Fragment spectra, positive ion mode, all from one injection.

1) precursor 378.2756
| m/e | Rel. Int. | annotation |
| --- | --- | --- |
| 95.0614 | 32 | C5H7N2+ |
| 96.0680 | 77 |  |
| 97.0745 | 33 |  |
| 109.0762 | 579 | C6H9N2+ |
| 110.0785 | 36 |  |
| 124.0872 | 60 | C6H10N3+ |
| 125.0711 | 31 | C6H9N2O+ |
| 126.1018 | 281 | C6H12N3+ |
| 153.0657 | 331 | C7H9N2O2+ |
| 170.0929 | 343 | C7H12N3O2+ |
| 171.0938 | 27 |  |
| 316.2760 | 31 | C20H34N3+ |
| 332.2704 | 112 | C20H34N3O+ |
| 333.2759 | 33 |  |
| 334.2857 | 365 | C20H36N3O+ |
| 335.2883 | 64 |  |
| 360.2658 | 27 | C21H34N3O2+ |
| 378.2761 | 1000 | precursor |
ID: C21H36N3O3+; most likely C21H35N3O3 as [M+H]+. No structure assigned. Class: Carboxylic acids and derivatives. Retention 5.8 min.

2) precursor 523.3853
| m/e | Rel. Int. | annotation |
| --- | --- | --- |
| 109.0758 | 50 | C6H9N2+ |
| 126.1036 | 58 | C6H12N3+ |
| 153.0661 | 59 | C7H9N2O2+ |
| 170.0925 | 301 | C7H12N3O2+ |
| 197.1392 | 140 | C9H17N4O+ |
| 224.1067 | 61 | C15H14NO+ |
| 241.1301 | 615 | C10H17N4O3+ |
| 242.1310 | 89 |  |
| 461.3867 | 89 | C27H49N4O2+ |
| 505.3760 | 1000 | C28H49N4O4+ |
| 506.3777 | 323 |  |
| 507.3810 | 49 |  |
| 523.3857 | 664 | precursor |
ID: C28H51N4O5+; most likely C28H50N4O5 as [M+H]+. No structure assigned. Retention 6.0 min.
Structure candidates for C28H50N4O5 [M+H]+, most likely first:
  CCCCCCC(O)CCCCCCCCCCC(=O)NCCC(=O)NC(Cc1cncn1C)C(=O)O (in silico) 22%
  something else 78%

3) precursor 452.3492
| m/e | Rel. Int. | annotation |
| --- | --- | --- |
| 109.0765 | 196 | C6H9N2+ |
| 126.1024 | 122 | C6H12N3+ |
| 153.0652 | 164 | C7H9N2O2+ |
| 170.0926 | 295 | C7H12N3O2+ |
| 388.3329 | 47 | C24H42N3O+ |
| 390.3487 | 267 | C24H44N3O+ |
| 391.3519 | 62 |  |
| 434.3388 | 1000 | C25H44N3O3+ |
| 435.3411 | 306 |  |
| 452.3506 | 316 | precursor |
ID: C25H46N3O4+; most likely C25H45N3O4 as [M+H]+. No structure assigned. Class: Carboxylic acids and derivatives. Retention 6.0 min.
Structure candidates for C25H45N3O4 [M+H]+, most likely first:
  CCCCCCC(O)CCCCCCCCCCC(=O)NC(Cc1cncn1C)C(=O)O (in silico) 15%
  CCCCCCCCCCCCCCCC(O)CC(=O)NC(Cc1cncn1C)C(=O)O (in silico) 9%
  something else 76%

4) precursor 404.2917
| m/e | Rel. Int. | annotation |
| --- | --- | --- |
| 95.0600 | 42 | C5H7N2+ |
| 96.0688 | 84 |  |
| 109.0764 | 421 | C6H9N2+ |
| 110.0783 | 34 |  |
| 124.0875 | 48 | C6H10N3+ |
| 125.0717 | 23 | C6H9N2O+ |
| 126.1022 | 271 | C6H12N3+ |
| 127.1058 | 25 |  |
| 153.0654 | 235 | C7H9N2O2+ |
| 154.0703 | 32 |  |
| 170.0925 | 359 | C7H12N3O2+ |
| 171.0971 | 39 |  |
| 180.1142 | 25 | C9H14N3O+ |
| 342.2885 | 28 |  |
| 358.2855 | 86 | C22H36N3O+ |
| 360.3015 | 364 | C22H38N3O+ |
| 361.3048 | 78 |  |
| 404.2918 | 1000 | precursor |
ID: Ion formula probably C23H38N3O3+. Retention 6.1 min.

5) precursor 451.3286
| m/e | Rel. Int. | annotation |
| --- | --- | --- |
| 109.0765 | 82 | C6H9N2+ |
| 124.0873 | 35 | C6H10N3+ |
| 126.1029 | 79 | C6H12N3+ |
| 153.0654 | 91 | C7H9N2O2+ |
| 170.0926 | 423 | C7H12N3O2+ |
| 171.0958 | 29 |  |
| 180.1111 | 38 |  |
| 197.1402 | 169 | C9H17N4O+ |
| 224.1032 | 114 | C10H14N3O3+ |
| 241.1298 | 710 | C10H17N4O3+ |
| 242.1317 | 81 |  |
| 407.3401 | 41 | C23H43N4O2+ |
| 434.3390 | 52 |  |
| 451.3286 | 1000 | precursor |
ID: C24H43N4O4+; most likely C24H42N4O4 as [M+H]+. No structure assigned. Class: Carboxylic acids and derivatives. Retention 6.1 min.
Structure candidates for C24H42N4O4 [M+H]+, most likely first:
  CCCCCCCCCCCCCC(=O)NCCC(=O)NC(Cc1cncn1C)C(=O)O (in silico) 22%
  something else 78%

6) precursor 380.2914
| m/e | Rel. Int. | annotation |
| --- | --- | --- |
| 95.0602 | 24 | C5H7N2+ |
| 96.0687 | 79 |  |
| 97.0750 | 29 |  |
| 109.0763 | 520 | C6H9N2+ |
| 110.0798 | 46 |  |
| 124.0876 | 38 | C6H10N3+ |
| 126.1026 | 287 | C6H12N3+ |
| 153.0657 | 291 | C7H9N2O2+ |
| 154.0696 | 25 |  |
| 170.0929 | 329 | C7H12N3O2+ |
| 171.0957 | 23 |  |
| 318.2920 | 34 | C20H36N3+ |
| 334.2866 | 108 | C20H36N3O+ |
| 335.2878 | 28 |  |
| 336.3018 | 388 | C20H38N3O+ |
| 337.3053 | 71 |  |
| 362.2817 | 28 | C21H36N3O2+ |
| 380.2916 | 1000 | precursor |
ID: C21H38N3O3+; most likely C21H37N3O3 as [M+H]+. No structure assigned. Class: Carboxylic acids and derivatives. Retention 6.2 min.
Structure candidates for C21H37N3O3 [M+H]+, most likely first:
  CCCCCCCCCCCCCC(=O)NC(Cc1cncn1C)C(=O)O (in silico) 22%
  something else 78%

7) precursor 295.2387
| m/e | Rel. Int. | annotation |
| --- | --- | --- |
| 109.0758 | 549 | C6H9N2+ |
| 151.0863 | 516 | C8H11N2O+ |
| 152.0892 | 41 |  |
| 169.0982 | 156 | C8H13N2O2+ |
| 235.2175 | 239 | C15H27N2+ |
| 236.2220 | 65 |  |
| 277.2344 | 76 |  |
| 278.2134 | 44 | C17H28NO2+ |
| 295.2381 | 1000 | precursor |
ID: Ion C17H31N2O2+; neutral C17H30N2O2, RDBE 4; structure open. Retention 6.2 min.

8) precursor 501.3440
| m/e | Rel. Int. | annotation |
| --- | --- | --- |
| 109.0763 | 107 | C6H9N2+ |
| 124.0872 | 51 | C6H10N3+ |
| 126.1024 | 99 | C6H12N3+ |
| 153.0660 | 85 | C7H9N2O2+ |
| 168.1128 | 42 | C8H14N3O+ |
| 170.0927 | 483 | C7H12N3O2+ |
| 171.0945 | 46 |  |
| 180.1130 | 78 | C9H14N3O+ |
| 197.1401 | 219 | C9H17N4O+ |
| 224.1032 | 137 | C10H14N3O3+ |
| 241.1296 | 874 | C10H17N4O3+ |
| 242.1321 | 95 |  |
| 457.3554 | 54 | C27H45N4O2+ |
| 501.3440 | 1000 | precursor |
ID: C28H45N4O4+; most likely C28H44N4O4 as [M+H]+. No structure assigned. Class: Carboxylic acids and derivatives. Retention 6.2 min.
Structure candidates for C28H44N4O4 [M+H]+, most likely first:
  CCC=CCC=CCC=CCCCCCCCC(=O)NCCC(=O)NC(Cc1cncn1C)C(=O)O (in silico) 23%
  something else 77%

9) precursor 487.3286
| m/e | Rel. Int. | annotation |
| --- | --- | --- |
| 110.0711 | 626 | C5H8N3+ |
| 111.0735 | 64 |  |
| 156.0769 | 1000 | C6H10N3O2+ |
| 157.0797 | 58 |  |
| 164.0832 | 70 |  |
| 181.1086 | 74 | C8H13N4O+ |
| 210.0876 | 130 | C9H12N3O3+ |
| 227.1150 | 106 | C9H15N4O3+ |
| 348.2512 | 69 |  |
| 485.3109 | 48 |  |
| 487.3283 | 270 | precursor |
ID: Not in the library, but it fragments like *NC(Cc1ncc[nH]1)C(=O)O with * = one 18:3 acyl chain offset by +71.0371 = +C3H5NO. That gives C27H42N4O4 ([M+H]+). Treat the relationship as a lead only. Retention 6.2 min.

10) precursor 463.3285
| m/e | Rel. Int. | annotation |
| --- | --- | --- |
| 110.0716 | 594 | C5H8N3+ |
| 156.0771 | 1000 | C6H10N3O2+ |
| 157.0794 | 75 |  |
| 164.0820 | 105 | C8H10N3O+ |
| 181.1083 | 80 | C8H13N4O+ |
| 210.0877 | 149 | C9H12N3O3+ |
| 227.1140 | 127 | C9H15N4O3+ |
| 237.2211 | 61 |  |
| 266.2488 | 84 |  |
| 308.2588 | 92 |  |
| 463.3278 | 229 | precursor |
ID: Level 3: related to *NC(Cc1ncc[nH]1)C(=O)O with * = one 16:1 acyl chain, with +C3H5NO (+71.0371 Da). That gives C25H42N4O4 ([M+H]+). Treat the relationship as a lead only. Retention 6.2 min.

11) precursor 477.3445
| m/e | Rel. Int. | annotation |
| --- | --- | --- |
| 109.0762 | 101 | C6H9N2+ |
| 124.0869 | 40 | C6H10N3+ |
| 126.1025 | 99 | C6H12N3+ |
| 153.0658 | 86 | C7H9N2O2+ |
| 170.0925 | 438 | C7H12N3O2+ |
| 171.0953 | 42 |  |
| 180.1134 | 63 | C9H14N3O+ |
| 197.1402 | 193 | C9H17N4O+ |
| 224.1034 | 121 | C10H14N3O3+ |
| 241.1298 | 794 | C10H17N4O3+ |
| 242.1324 | 105 |  |
| 433.3544 | 55 | C25H45N4O2+ |
| 477.3443 | 1000 | precursor |
ID: C26H45N4O4+; most likely C26H44N4O4 as [M+H]+. No structure assigned. Retention 6.3 min.
Structure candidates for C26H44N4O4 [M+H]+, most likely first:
  CCCCCCC=CCCCCCCCC(=O)NCCC(=O)NC(Cc1cncn1C)C(=O)O (in silico) 22%
  something else 78%

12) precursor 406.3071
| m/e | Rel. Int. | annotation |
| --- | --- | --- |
| 96.0686 | 52 |  |
| 97.0756 | 20 | C5H9N2+ |
| 109.0762 | 327 | C6H9N2+ |
| 110.0795 | 24 |  |
| 124.0869 | 30 | C6H10N3+ |
| 126.1027 | 198 | C6H12N3+ |
| 127.1051 | 15 |  |
| 153.0661 | 226 | C7H9N2O2+ |
| 154.0688 | 18 |  |
| 170.0925 | 266 | C7H12N3O2+ |
| 171.0956 | 20 |  |
| 344.3069 | 20 | C22H38N3+ |
| 360.3019 | 76 | C22H38N3O+ |
| 361.3044 | 18 |  |
| 362.3172 | 329 | C22H40N3O+ |
| 363.3206 | 78 |  |
| 388.2967 | 25 | C23H38N3O2+ |
| 406.3071 | 1000 | precursor |
ID: C23H40N3O3+; most likely C23H39N3O3 as [M+H]+. No structure assigned. Class: Carboxylic acids and derivatives. Retention 6.3 min.

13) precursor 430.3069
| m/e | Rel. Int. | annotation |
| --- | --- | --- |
| 96.0687 | 42 |  |
| 109.0761 | 186 | C6H9N2+ |
| 124.0871 | 65 | C6H10N3+ |
| 126.1024 | 117 | C6H12N3+ |
| 153.0661 | 166 | C7H9N2O2+ |
| 154.0713 | 20 |  |
| 170.0926 | 250 | C7H12N3O2+ |
| 171.0957 | 19 |  |
| 180.1129 | 75 | C9H14N3O+ |
| 194.1292 | 23 | C10H16N3O+ |
| 224.1031 | 79 | C10H14N3O3+ |
| 238.1185 | 21 | C11H16N3O3+ |
| 361.2372 | 39 | C20H31N3O3+• |
| 384.3018 | 44 | C24H38N3O+ |
| 386.3166 | 213 | C24H40N3O+ |
| 387.3199 | 59 |  |
| 412.2968 | 19 | C25H38N3O2+ |
| 430.3072 | 1000 | precursor |
ID: C25H40N3O3+; most likely C25H39N3O3 as [M+H]+. No structure assigned. Class: Carboxylic acids and derivatives. Retention 6.3 min.

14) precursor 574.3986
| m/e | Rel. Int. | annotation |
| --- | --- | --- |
| 153.0667 | 22 | C7H9N2O2+ |
| 170.0931 | 126 | C7H12N3O2+ |
| 171.0946 | 15 |  |
| 180.1140 | 22 | C9H14N3O+ |
| 197.1385 | 25 |  |
| 224.1029 | 58 | C10H14N3O3+ |
| 241.1290 | 299 | C10H17N4O3+ |
| 242.1330 | 27 |  |
| 251.1508 | 27 | C12H19N4O2+ |
| 268.1777 | 16 | C12H22N5O2+ |
| 277.1310 | 19 |  |
| 283.1396 | 26 | C12H19N4O4+ |
| 295.1407 | 241 | C13H19N4O4+ |
| 296.1426 | 48 |  |
| 312.1667 | 252 | C13H22N5O4+ |
| 313.1712 | 47 |  |
| 556.3857 | 16 | C31H50N5O4+ |
| 574.3964 | 1000 | precursor |
ID: C31H52N5O5+; most likely C31H51N5O5 as [M+H]+. No structure assigned. Class: Carboxylic acids and derivatives. Retention 6.4 min.
Structure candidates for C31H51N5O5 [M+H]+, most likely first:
  CCCCCC=CCC=CCCCCCCCC(=O)NCCC(=O)NCCC(=O)NC(Cc1cncn1C)C(=O)O (in silico) 21%
  something else 79%

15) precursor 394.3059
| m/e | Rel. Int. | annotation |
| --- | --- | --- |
| 95.0607 | 32 | C5H7N2+ |
| 96.0691 | 81 |  |
| 109.0756 | 328 | C6H9N2+ |
| 110.0734 | 41 |  |
| 124.0891 | 25 |  |
| 126.1030 | 213 | C6H12N3+ |
| 153.0665 | 203 | C7H9N2O2+ |
| 156.0759 | 33 |  |
| 170.0930 | 249 | C7H12N3O2+ |
| 332.3023 | 31 |  |
| 348.2999 | 59 | C21H38N3O+ |
| 350.3164 | 343 | C21H40N3O+ |
| 351.3203 | 65 |  |
| 376.2976 | 32 | C22H38N3O2+ |
| 394.3076 | 1000 | precursor |
ID: C22H40N3O3+; most likely C22H39N3O3 as [M+H]+. No structure assigned. Class: Carboxylic acids and derivatives. Retention 6.5 min.
Structure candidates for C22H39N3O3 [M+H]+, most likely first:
  CCCCCCCCCCCCCCC(=O)NC(Cc1cncn1C)C(=O)O (in silico) 24%
  something else 76%

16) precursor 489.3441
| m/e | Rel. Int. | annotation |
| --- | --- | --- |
| 110.0714 | 620 | C5H8N3+ |
| 111.0740 | 46 |  |
| 156.0768 | 1000 | C6H10N3O2+ |
| 157.0802 | 85 |  |
| 164.0814 | 88 | C8H10N3O+ |
| 181.1077 | 74 | C8H13N4O+ |
| 210.0876 | 152 |  |
| 227.1134 | 140 | C9H15N4O3+ |
| 292.2652 | 51 |  |
| 334.2735 | 56 |  |
| 489.3442 | 275 | precursor |
ID: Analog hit: *NC(Cc1ncc[nH]1)C(=O)O with * = one 18:2 acyl chain | [M+H]+ | delta +71.0371 | +C3H5NO. That gives C27H44N4O4 ([M+H]+). Treat the relationship as a lead only. Retention 6.5 min.

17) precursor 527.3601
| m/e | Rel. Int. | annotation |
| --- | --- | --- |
| 109.0760 | 72 | C6H9N2+ |
| 124.0869 | 37 | C6H10N3+ |
| 126.1033 | 82 | C6H12N3+ |
| 153.0663 | 69 | C7H9N2O2+ |
| 170.0926 | 375 | C7H12N3O2+ |
| 171.0941 | 31 |  |
| 180.1128 | 53 | C9H14N3O+ |
| 197.1397 | 147 | C9H17N4O+ |
| 198.1443 | 28 |  |
| 224.1034 | 89 | C10H14N3O3+ |
| 241.1298 | 689 | C10H17N4O3+ |
| 242.1325 | 86 |  |
| 483.3694 | 40 | C29H47N4O2+ |
| 525.3406 | 34 |  |
| 527.3602 | 1000 | precursor |
ID: C30H47N4O4+; most likely C30H46N4O4 as [M+H]+. No structure assigned. Class: Peptidomimetics. Retention 6.5 min.
Structure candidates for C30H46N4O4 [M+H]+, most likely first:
  CCCCCC=CCC=CCC=CCC=CCCCC(=O)NCCC(=O)NC(Cc1cncn1C)C(=O)O (in silico) 19%
  something else 81%

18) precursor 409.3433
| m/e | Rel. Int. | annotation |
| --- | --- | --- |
| 84.0815 | 597 | C5H10N+ |
| 95.0861 | 65 | C7H11+ |
| 129.1020 | 573 | C6H13N2O+ |
| 130.0866 | 1000 | C6H12NO2+ |
| 131.0908 | 56 |  |
| 147.1129 | 541 | C6H15N2O2+ |
| 409.3433 | 688 | precursor |
ID: [M+H]+ of FA 18:2 amide of lysine, C24H44N2O3; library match, given at the level the spectrum supports. Belongs to N-acyl amide. Retention 6.5 min.

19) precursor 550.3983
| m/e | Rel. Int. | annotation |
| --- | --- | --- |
| 109.0767 | 29 | C6H9N2+ |
| 118.0856 | 32 | C5H12NO2+ |
| 153.0660 | 39 | C7H9N2O2+ |
| 170.0929 | 169 | C7H12N3O2+ |
| 197.1385 | 43 |  |
| 224.1037 | 98 | C10H14N3O3+ |
| 241.1297 | 344 | C10H17N4O3+ |
| 242.1328 | 46 |  |
| 251.1543 | 39 | C17H19N2+ |
| 277.1302 | 44 | C13H17N4O3+ |
| 283.1403 | 26 | C12H19N4O4+ |
| 295.1402 | 325 | C13H19N4O4+ |
| 296.1422 | 47 |  |
| 310.2751 | 33 | C19H36NO2+ |
| 312.1667 | 347 | C13H22N5O4+ |
| 313.1681 | 55 |  |
| 547.3222 | 28 |  |
| 550.3976 | 1000 | precursor |
ID: C29H52N5O5+; most likely C29H51N5O5 as [M+H]+. No structure assigned. Class: Carboxylic acids and derivatives. Retention 6.6 min.
Structure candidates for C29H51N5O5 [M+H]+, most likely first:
  CCCCCCCCCCCCCCCC(=O)NCCC(=O)NCCC(=O)NC(Cc1cncn1C)C(=O)O (in silico) 21%
  something else 79%

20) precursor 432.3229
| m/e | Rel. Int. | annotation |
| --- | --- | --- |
| 96.0684 | 45 |  |
| 97.0755 | 16 | C5H9N2+ |
| 109.0762 | 297 | C6H9N2+ |
| 110.0795 | 19 |  |
| 124.0872 | 30 | C6H10N3+ |
| 126.1027 | 183 | C6H12N3+ |
| 135.0550 | 14 | C7H7N2O+ |
| 153.0661 | 198 | C7H9N2O2+ |
| 154.0688 | 15 |  |
| 170.0928 | 258 | C7H12N3O2+ |
| 171.0958 | 23 |  |
| 370.3228 | 16 | C24H40N3+ |
| 386.3174 | 68 | C24H40N3O+ |
| 387.3206 | 17 |  |
| 388.3333 | 307 | C24H42N3O+ |
| 389.3361 | 87 |  |
| 414.3114 | 21 | C25H40N3O2+ |
| 432.3231 | 1000 | precursor |
ID: C25H42N3O3+; most likely C25H41N3O3 as [M+H]+. No structure assigned. Class: Carboxylic acids and derivatives. Retention 6.6 min.

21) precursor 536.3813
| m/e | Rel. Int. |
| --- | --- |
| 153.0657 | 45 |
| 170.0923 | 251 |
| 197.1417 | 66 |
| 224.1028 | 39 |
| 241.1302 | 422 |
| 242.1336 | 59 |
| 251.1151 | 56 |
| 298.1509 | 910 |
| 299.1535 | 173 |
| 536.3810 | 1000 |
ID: Unassigned. Retention 6.6 min.

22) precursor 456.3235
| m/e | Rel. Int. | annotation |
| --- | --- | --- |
| 96.0683 | 55 |  |
| 97.0760 | 18 | C5H9N2+ |
| 109.0765 | 268 | C6H9N2+ |
| 110.0791 | 19 |  |
| 124.0886 | 57 |  |
| 126.1028 | 167 | C6H12N3+ |
| 153.0661 | 201 | C7H9N2O2+ |
| 154.0687 | 21 |  |
| 170.0930 | 249 | C7H12N3O2+ |
| 171.0952 | 18 |  |
| 180.1141 | 26 | C9H14N3O+ |
| 282.2820 | 22 |  |
| 394.3253 | 26 |  |
| 410.3182 | 36 | C26H40N3O+ |
| 411.3222 | 15 |  |
| 412.3325 | 224 | C26H42N3O+ |
| 413.3355 | 66 |  |
| 456.3228 | 1000 | precursor |
ID: C27H42N3O3+; most likely C27H41N3O3 as [M+H]+. No structure assigned. Retention 6.6 min.

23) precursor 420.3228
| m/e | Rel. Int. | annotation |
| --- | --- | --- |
| 96.0686 | 33 |  |
| 97.0769 | 28 | C5H9N2+ |
| 109.0760 | 229 | C6H9N2+ |
| 110.0785 | 19 |  |
| 124.0867 | 30 | C6H10N3+ |
| 126.1026 | 161 | C6H12N3+ |
| 153.0665 | 197 | C7H9N2O2+ |
| 170.0924 | 237 | C7H12N3O2+ |
| 251.1771 | 14 | C14H23N2O2+ |
| 293.1867 | 18 | C16H25N2O3+ |
| 311.1980 | 15 |  |
| 374.3165 | 45 | C23H40N3O+ |
| 375.3249 | 15 |  |
| 376.3331 | 224 | C23H42N3O+ |
| 377.3370 | 49 |  |
| 402.3105 | 19 | C24H40N3O2+ |
| 405.3116 | 13 |  |
| 420.3235 | 1000 | precursor |
ID: C24H42N3O3+; most likely C24H41N3O3 as [M+H]+. No structure assigned. Class: Carboxylic acids and derivatives. Retention 6.7 min.

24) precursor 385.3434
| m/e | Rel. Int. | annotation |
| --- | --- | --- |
| 84.0815 | 785 | C5H10N+ |
| 129.1026 | 524 | C6H13N2O+ |
| 130.0860 | 1000 | C6H12NO2+ |
| 131.0911 | 71 |  |
| 147.1133 | 445 | C6H15N2O2+ |
| 385.3425 | 335 | precursor |
ID: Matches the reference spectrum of Lys-C16:0. Formula C22H44N2O3, ion [M+H]+, structure C(C)CCCCCCCCCCCCCC(=O)NC(CCCCN)C(=O)O. Ambiguous: CCCCCCCCCCCCCCCC(=O)NCCCCC(N)C(=O)O fits too. Compound class: Organic acids and derivatives / Carboxylic acids and derivatives. Retention 6.7 min.

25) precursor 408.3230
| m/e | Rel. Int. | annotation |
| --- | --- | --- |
| 96.0686 | 54 |  |
| 97.0760 | 19 | C5H9N2+ |
| 109.0762 | 345 | C6H9N2+ |
| 110.0794 | 25 |  |
| 124.0869 | 25 | C6H10N3+ |
| 126.1027 | 202 | C6H12N3+ |
| 135.0551 | 16 | C7H7N2O+ |
| 153.0659 | 229 | C7H9N2O2+ |
| 154.0685 | 19 |  |
| 170.0926 | 283 | C7H12N3O2+ |
| 171.0952 | 22 |  |
| 346.3221 | 22 | C22H40N3+ |
| 362.3174 | 78 | C22H40N3O+ |
| 363.3216 | 19 |  |
| 364.3330 | 350 | C22H42N3O+ |
| 365.3359 | 84 |  |
| 390.3120 | 24 | C23H40N3O2+ |
| 408.3229 | 1000 | precursor |
ID: C23H42N3O3+; most likely C23H41N3O3 as [M+H]+. No structure assigned. Class: Carboxylic acids and derivatives. Retention 6.7 min.
Structure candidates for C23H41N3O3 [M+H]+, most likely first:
  CCCCCCCCCCCCCCCC(=O)NC(Cc1cncn1C)C(=O)O (in silico) 22%
  something else 78%

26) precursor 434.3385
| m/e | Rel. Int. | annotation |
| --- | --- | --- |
| 96.0682 | 20 |  |
| 109.0761 | 154 | C6H9N2+ |
| 124.0872 | 13 | C6H10N3+ |
| 126.1026 | 102 | C6H12N3+ |
| 153.0657 | 117 | C7H9N2O2+ |
| 170.0924 | 168 | C7H12N3O2+ |
| 171.0947 | 15 |  |
| 372.3378 | 11 | C24H42N3+ |
| 388.3322 | 40 | C24H42N3O+ |
| 389.3373 | 11 |  |
| 390.3483 | 251 | C24H44N3O+ |
| 391.3517 | 65 |  |
| 416.3268 | 17 | C25H42N3O2+ |
| 432.2150 | 11 |  |
| 434.3384 | 1000 | precursor |
ID: C25H44N3O3+; most likely C25H43N3O3 as [M+H]+. No structure assigned. Class: Carboxylic acids and derivatives. Retention 6.9 min.

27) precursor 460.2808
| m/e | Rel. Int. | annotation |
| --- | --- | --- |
| 81.0704 | 102 | C6H9+ |
| 105.0690 | 73 |  |
| 113.0718 | 149 |  |
| 119.0847 | 138 | C9H11+ |
| 121.1031 | 96 |  |
| 133.1034 | 92 |  |
| 157.1017 | 74 | C12H13+ |
| 159.0754 | 551 |  |
| 170.0920 | 83 |  |
| 171.1185 | 89 |  |
| 176.9921 | 380 | C3H7NaO5P+ |
| 195.0038 | 91 | C3H9NaO6P+ |
| 203.1818 | 123 |  |
| 287.2380 | 121 | C20H31O+ |
| 416.3619 | 147 |  |
| 417.2378 | 1000 | C19H39NaO6P+ |
| 418.2430 | 308 |  |
| 460.2817 | 133 | precursor |
ID: Lipid LPE O-16:1 (C21H44NO6P, [M+Na]+); chains and positions are not fixed. Another ion of the same compound would help confirm this. Retention 7.1 min.

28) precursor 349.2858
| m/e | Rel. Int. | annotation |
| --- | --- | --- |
| 109.0766 | 246 | C6H9N2+ |
| 110.0800 | 16 |  |
| 111.0914 | 20 | C6H11N2+ |
| 123.0915 | 30 | C7H11N2+ |
| 137.1065 | 16 |  |
| 151.0859 | 226 | C8H11N2O+ |
| 151.1236 | 13 | C9H15N2+ |
| 152.0906 | 35 |  |
| 169.0971 | 81 | C8H13N2O2+ |
| 195.1132 | 17 | C10H15N2O2+ |
| 209.1278 | 37 | C11H17N2O2+ |
| 289.2644 | 125 | C19H33N2+ |
| 290.2643 | 32 |  |
| 331.2748 | 66 | C21H35N2O+ |
| 349.2856 | 1000 | precursor |
ID: The ion is C21H37N2O2+. Retention 7.2 min.

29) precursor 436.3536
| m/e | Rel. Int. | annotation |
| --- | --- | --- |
| 96.0677 | 33 |  |
| 109.0766 | 155 | C6H9N2+ |
| 110.0789 | 19 |  |
| 124.0858 | 14 |  |
| 126.1026 | 103 | C6H12N3+ |
| 153.0664 | 133 | C7H9N2O2+ |
| 170.0925 | 204 | C7H12N3O2+ |
| 171.0941 | 20 |  |
| 374.3502 | 11 |  |
| 380.2173 | 17 |  |
| 390.3500 | 62 | C24H44N3O+ |
| 392.3650 | 238 | C24H46N3O+ |
| 393.3685 | 53 |  |
| 418.3443 | 14 | C25H44N3O2+ |
| 434.3413 | 14 |  |
| 436.3548 | 1000 | precursor |
ID: C25H46N3O3+; most likely C25H45N3O3 as [M+H]+. No structure assigned. Class: Carboxylic acids and derivatives. Retention 7.4 min.
Structure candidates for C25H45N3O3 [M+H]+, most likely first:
  CCCCCCCCCCCCCCCCCC(=O)NC(Cc1cncn1C)C(=O)O (in silico) 21%
  something else 79%

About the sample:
Source given for the study: food metagenome
Acquired on: maXis
Extract: ethanol
Material: turkey
Method: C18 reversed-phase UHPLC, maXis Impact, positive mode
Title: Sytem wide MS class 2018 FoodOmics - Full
